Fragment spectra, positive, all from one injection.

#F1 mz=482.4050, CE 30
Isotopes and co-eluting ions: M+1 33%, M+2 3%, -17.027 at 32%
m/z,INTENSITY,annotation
59.0490,30,
87.0436,22,
88.1120,50,
89.0595,961,
102.1274,28,
107.0701,40,
133.0857,1000,
151.0959,21,
177.1119,297,
195.1223,53,C8H19O5+
239.1485,70,C10H23O6+
283.1750,604,C12H27O7+
ID: Ion C25H56NO7+, likely [M+NH4]+ of C25H52O7; structure open. Likely class: Organooxygen compounds. RT = 22.8 min.
Candidates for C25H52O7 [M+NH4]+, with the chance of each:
CCCCCCCCCCCCCOCCOCCOCCOCCOCCOCCO: 28%
CCCCCCCCCCCC(C)OCCOCCOCCOCCOCCOCCO (in silico): 6%
none of these: 66%

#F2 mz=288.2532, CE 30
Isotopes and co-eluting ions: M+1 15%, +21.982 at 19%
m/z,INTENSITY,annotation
88.0755,323,C4H10NO+
106.0861,1000,C4H12NO2+
156.9215,47,
227.2008,224,C14H27O2+ (loss of C2H7NO)
288.2524,138,precursor
ID: Lauryl diethanolamide, CCCCCCCCCCCC(=O)N(CCO)CCO or a close isomer (C16H33NO3, [M+H]+). Likely class: Fatty Acyls. RT = 22.9 min.
Candidates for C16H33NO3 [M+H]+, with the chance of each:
Lauryl diethanolamide, CCCCCCCCCCCC(=O)N(CCO)CCO: 16%
none of these: 84%

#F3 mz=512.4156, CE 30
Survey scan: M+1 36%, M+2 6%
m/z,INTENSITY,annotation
59.0491,33,
88.1119,83,
89.0595,858,C4H9O2+
102.1274,38,
133.0857,1000,C6H13O3+
149.1175,25,
177.1120,269,C8H17O4+
195.1225,22,
221.1382,42,C10H21O5+
239.1487,42,C10H23O6+
256.2635,102,C16H34NO+
283.1752,52,C12H27O7+
283.2627,82,
327.2011,319,C14H31O8+
ID: Ion C26H58NO8+, likely [M+NH4]+ of C26H54O8; structure open. Likely class: Organooxygen compounds. RT = 22.9 min.
Candidates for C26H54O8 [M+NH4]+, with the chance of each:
Dodecylheptaglycol, CCCCCCCCCCCCOCCOCCOCCOCCOCCOCCOCCO: 30%
CCCCCCCCCCC(C)OCCOCCOCCOCCOCCOCCOCCO (in silico): 5%
none of these: 65%

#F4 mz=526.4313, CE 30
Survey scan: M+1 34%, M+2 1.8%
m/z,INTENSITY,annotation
59.0491,20,
87.0437,24,
88.1120,43,
89.0595,873,
102.1275,26,
107.0704,22,
133.0857,1000,
149.1171,24,
177.1119,275,
195.1230,23,
221.1384,40,
239.1487,51,C10H23O6+
283.1747,54,C12H27O7+
327.2013,362,C14H31O8+
ID: Ion C27H60NO8+, likely [M+NH4]+ of C27H56O8; structure open. Likely class: Organooxygen compounds. RT = 22.9 min.
Candidates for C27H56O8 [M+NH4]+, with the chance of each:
CCCCCCCCCCCCCOCCOCCOCCOCCOCCOCCOCCO: 19%
CCCCCCCCCCCC(C)OCCOCCOCCOCCOCCOCCOCCO (in silico): 10%
none of these: 71%

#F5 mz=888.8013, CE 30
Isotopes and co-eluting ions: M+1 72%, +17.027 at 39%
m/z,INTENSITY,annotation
95.0854,262,C7H11+
249.9486,209,
319.9507,274,
589.5218,728,
603.5341,1000,C39H71O4+
ID: Ion C56H106NO6+, likely [M+NH4]+ of C56H102O6; structure open. Likely class: Glycerolipids. RT = 22.9 min

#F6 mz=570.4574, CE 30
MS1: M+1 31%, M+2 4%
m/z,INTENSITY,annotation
89.0595,1000,C4H9O2+
133.0855,862,C6H13O3+
152.1761,68,
164.2098,72,
177.1123,261,C8H17O4+
330.8621,77,
371.2272,190,C16H35O9+
ID: Ion C29H64NO9+, likely [M+NH4]+ of C29H60O9; structure open. Likely class: Organooxygen compounds. RT = 22.9 min.
Candidates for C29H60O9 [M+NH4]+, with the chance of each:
CCCCCCCCCCCC(C)OCCOCCOCCOCCOCCOCCOCCOCCO: 26%
CCCCCCCCCCCCCOCCOCCOCCOCCOCCOCCOCCOCCO: 14%
CCCCCCCCCCC(CC)OCCOCCOCCOCCOCCOCCOCCOCCO (in silico): 4%
CCCCCCC(CCCCCC)OCCOCCOCCOCCOCCOCCOCCOCCO (in silico): 3%
none of these: 53%

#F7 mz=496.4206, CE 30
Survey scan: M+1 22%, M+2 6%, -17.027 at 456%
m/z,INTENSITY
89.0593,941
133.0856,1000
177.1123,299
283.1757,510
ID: Ion C26H58NO7+, likely [M+NH4]+ of C26H54O7; structure open. Likely class: Organooxygen compounds. RT = 22.9 min.
Candidates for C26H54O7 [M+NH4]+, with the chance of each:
3,6,9,12,15,18-Hexaoxadotriacontan-1-ol, CCCCCCCCCCCCCCOCCOCCOCCOCCOCCOCCO: 30%
CCCCCCCCCCCCC(C)OCCOCCOCCOCCOCCOCCO (in silico): 7%
none of these: 63%

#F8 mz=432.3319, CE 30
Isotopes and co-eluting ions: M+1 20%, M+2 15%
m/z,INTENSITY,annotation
71.0914,556,
116.0706,551,
119.0861,799,C9H11+
159.0650,1000,C7H11O4+
355.2813,763,
391.1348,663,
ID: Ion formula C23H46NO6+; adduct and structure open. Likely class: Glycerolipids. RT = 22.9 min

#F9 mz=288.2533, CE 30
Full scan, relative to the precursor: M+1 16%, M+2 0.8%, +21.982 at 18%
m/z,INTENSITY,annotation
86.9332,48,
88.0756,403,C4H10NO+
106.0860,1000,C4H12NO2+
227.2015,219,
288.2533,173,precursor
ID: Lauryl diethanolamide, CCCCCCCCCCCC(=O)N(CCO)CCO or a close isomer (C16H33NO3, [M+H]+). Likely class: Fatty Acyls. RT = 23.0 min.
Candidates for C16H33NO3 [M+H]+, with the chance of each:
Lauryl diethanolamide, CCCCCCCCCCCC(=O)N(CCO)CCO: 16%
none of these: 84%

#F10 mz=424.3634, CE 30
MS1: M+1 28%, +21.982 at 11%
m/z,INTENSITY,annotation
88.1120,710,
89.0597,905,
97.0649,498,C6H9O+
133.0858,996,
239.1485,1000,C10H23O6+
ID: Ion formula C22H50NO6+; adduct and structure open. Likely class: Organooxygen compounds. RT = 23.0 min

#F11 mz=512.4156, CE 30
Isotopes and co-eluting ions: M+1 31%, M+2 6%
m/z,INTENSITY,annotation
89.0595,1000,C4H9O2+
133.0858,937,C6H13O3+
177.1125,271,C8H17O4+
223.8381,121,
327.2014,393,C14H31O8+
385.3810,132,
ID: Ion C26H58NO8+, likely [M+NH4]+ of C26H54O8; structure open. RT = 23.0 min.
Candidates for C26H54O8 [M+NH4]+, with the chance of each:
Dodecylheptaglycol, CCCCCCCCCCCCOCCOCCOCCOCCOCCOCCOCCO: 30%
CCCCCCCCCCC(C)OCCOCCOCCOCCOCCOCCOCCO (in silico): 5%
none of these: 65%

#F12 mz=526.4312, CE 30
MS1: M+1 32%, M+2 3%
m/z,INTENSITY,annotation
59.0491,25,
87.0438,28,
88.1120,34,
89.0595,839,
102.1271,24,
107.0704,24,
133.0857,1000,
149.1168,22,
177.1120,263,
221.1385,35,
239.1485,44,C10H23O6+
283.1742,51,C12H27O7+
327.2013,338,C14H31O8+
ID: Ion C27H60NO8+, likely [M+NH4]+ of C27H56O8; structure open. Likely class: Organooxygen compounds. RT = 23.0 min.
Candidates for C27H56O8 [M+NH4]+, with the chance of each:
CCCCCCCCCCCCCOCCOCCOCCOCCOCCOCCOCCO: 19%
CCCCCCCCCCCC(C)OCCOCCOCCOCCOCCOCCOCCO (in silico): 10%
none of these: 71%

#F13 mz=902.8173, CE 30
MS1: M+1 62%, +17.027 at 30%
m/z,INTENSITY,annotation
95.0853,415,C7H11+
510.1378,375,
589.5267,664,
603.5359,999,
617.5496,1000,C40H73O4+
845.0095,434,
ID: Ion formula C57H108NO6+; adduct and structure open. Likely class: Glycerolipids. RT = 23.0 min

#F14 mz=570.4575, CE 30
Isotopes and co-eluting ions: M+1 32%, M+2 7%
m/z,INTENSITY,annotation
78.0787,67,
89.0596,842,C4H9O2+
133.0856,1000,C6H13O3+
177.1116,337,C8H17O4+
371.2278,155,C16H35O9+
ID: Ion C29H64NO9+, likely [M+NH4]+ of C29H60O9; structure open. Likely class: Organooxygen compounds. RT = 23.0 min.
Candidates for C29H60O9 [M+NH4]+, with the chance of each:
CCCCCCCCCCCC(C)OCCOCCOCCOCCOCCOCCOCCOCCO: 26%
CCCCCCCCCCCCCOCCOCCOCCOCCOCCOCCOCCOCCO: 14%
CCCCCCCCCCC(CC)OCCOCCOCCOCCOCCOCCOCCOCCO (in silico): 4%
CCCCCCC(CCCCCC)OCCOCCOCCOCCOCCOCCOCCOCCO (in silico): 3%
none of these: 53%

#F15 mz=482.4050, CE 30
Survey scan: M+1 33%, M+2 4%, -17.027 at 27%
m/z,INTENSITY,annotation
59.0491,25,
87.0440,27,
88.1118,81,
89.0595,929,
102.1275,27,
107.0700,27,
133.0857,1000,
149.1170,23,
151.0962,24,
177.1120,287,
195.1224,78,C8H19O5+
239.1489,61,C10H23O6+
283.1750,584,C12H27O7+
284.1771,24,
ID: Ion C25H56NO7+, likely [M+NH4]+ of C25H52O7; structure open. Likely class: Organooxygen compounds. RT = 23.0 min.
Candidates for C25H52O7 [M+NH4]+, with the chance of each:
CCCCCCCCCCCCCOCCOCCOCCOCCOCCOCCO: 28%
CCCCCCCCCCCC(C)OCCOCCOCCOCCOCCOCCO (in silico): 6%
none of these: 66%

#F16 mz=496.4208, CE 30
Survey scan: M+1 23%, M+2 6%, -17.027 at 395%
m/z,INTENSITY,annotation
59.0492,28,
59.0601,20,
87.0441,32,
88.1118,72,
89.0595,904,
102.1273,44,
107.0701,29,
133.0858,1000,
151.0966,29,
177.1121,284,
195.1228,72,C8H19O5+
239.1493,57,C10H23O6+
283.1750,591,C12H27O7+
414.2731,23,
ID: Ion C26H58NO7+, likely [M+NH4]+ of C26H54O7; structure open. Likely class: Organooxygen compounds. RT = 23.0 min.
Candidates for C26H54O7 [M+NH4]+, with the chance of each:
3,6,9,12,15,18-Hexaoxadotriacontan-1-ol, CCCCCCCCCCCCCCOCCOCCOCCOCCOCCOCCO: 30%
CCCCCCCCCCCCC(C)OCCOCCOCCOCCOCCOCCO (in silico): 7%
none of these: 63%

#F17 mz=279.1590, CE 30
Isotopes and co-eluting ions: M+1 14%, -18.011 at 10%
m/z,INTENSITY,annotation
57.0698,41,C4H9+
71.0854,24,
149.0232,1000,C8H5O3+
167.0336,31,
209.0801,21,
ID: Ion formula C16H23O4+; adduct and structure open. Likely class: Benzene and substituted derivatives. RT = 23.0 min

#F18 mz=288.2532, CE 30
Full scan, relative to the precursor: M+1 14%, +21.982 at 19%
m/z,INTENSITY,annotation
74.0135,53,
84.0110,48,
88.0756,498,C4H10NO+
89.9333,52,
106.0860,1000,C4H12NO2+
227.2012,206,
247.0324,56,
288.2531,185,precursor
ID: Lauryl diethanolamide, CCCCCCCCCCCC(=O)N(CCO)CCO or a close isomer (C16H33NO3, [M+H]+). Likely class: Fatty Acyls. RT = 23.0 min.
Candidates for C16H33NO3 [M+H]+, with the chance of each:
Lauryl diethanolamide, CCCCCCCCCCCC(=O)N(CCO)CCO: 16%
none of these: 84%

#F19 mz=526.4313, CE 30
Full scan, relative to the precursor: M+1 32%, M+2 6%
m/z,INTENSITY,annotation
59.0490,28,
87.0439,35,
88.1120,32,
89.0596,851,
133.0858,1000,
134.0889,23,
177.1120,270,
195.1228,22,
221.1383,33,
239.1485,44,C10H23O6+
283.1755,51,C12H27O7+
327.2013,357,C14H31O8+
328.2050,21,
ID: Ion C27H60NO8+, likely [M+NH4]+ of C27H56O8; structure open. Likely class: Organooxygen compounds. RT = 23.1 min.
Candidates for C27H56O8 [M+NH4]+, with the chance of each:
CCCCCCCCCCCCCOCCOCCOCCOCCOCCOCCOCCO: 19%
CCCCCCCCCCCC(C)OCCOCCOCCOCCOCCOCCOCCO (in silico): 10%
none of these: 71%

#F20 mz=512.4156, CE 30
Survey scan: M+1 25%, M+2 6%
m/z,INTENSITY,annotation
68.9872,108,
89.0595,859,C4H9O2+
133.0857,1000,C6H13O3+
177.1128,189,C8H17O4+
327.2023,428,
ID: Ion C26H58NO8+, likely [M+NH4]+ of C26H54O8; structure open. Likely class: Organooxygen compounds. RT = 23.1 min.
Candidates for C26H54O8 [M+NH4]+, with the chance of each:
Dodecylheptaglycol, CCCCCCCCCCCCOCCOCCOCCOCCOCCOCCOCCO: 30%
CCCCCCCCCCC(C)OCCOCCOCCOCCOCCOCCOCCO (in silico): 5%
none of these: 65%

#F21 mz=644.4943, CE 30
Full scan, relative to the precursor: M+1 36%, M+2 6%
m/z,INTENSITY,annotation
75.9897,172,
89.0597,891,C4H9O2+
133.0859,1000,C6H13O3+
177.1121,402,C8H17O4+
185.9767,177,
208.7658,174,
258.9500,200,
ID: Ion C32H70NO11+, likely [M+NH4]+ of C32H66O11; structure open. Likely class: Organooxygen compounds. RT = 23.1 min.
Candidates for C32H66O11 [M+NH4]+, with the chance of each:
CCCCCCCCCCCCOCCOCCOCCOCCOCCOCCOCCOCCOCCOCCO: 45%
CCCCCCCCCCCCC(O)COCCOCCOCCOCCOCCOCCOCCOCCOCCO: 3%
none of these: 52%

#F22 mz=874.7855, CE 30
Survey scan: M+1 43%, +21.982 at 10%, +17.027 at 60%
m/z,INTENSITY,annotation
95.0852,552,C7H11+
146.0449,453,
182.1415,475,
201.1241,503,
216.8996,452,
265.3029,599,
525.4868,572,C33H65O4+
575.5015,572,C37H67O4+
589.5184,1000,C38H69O4+
ID: Ion formula C55H104NO6+; adduct and structure open. RT = 23.1 min

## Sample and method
MS platform: Thermo Orbitrap ID-X Tribrid
Method: positive mode lipidomics, C18
Run type: pooled QC
Sample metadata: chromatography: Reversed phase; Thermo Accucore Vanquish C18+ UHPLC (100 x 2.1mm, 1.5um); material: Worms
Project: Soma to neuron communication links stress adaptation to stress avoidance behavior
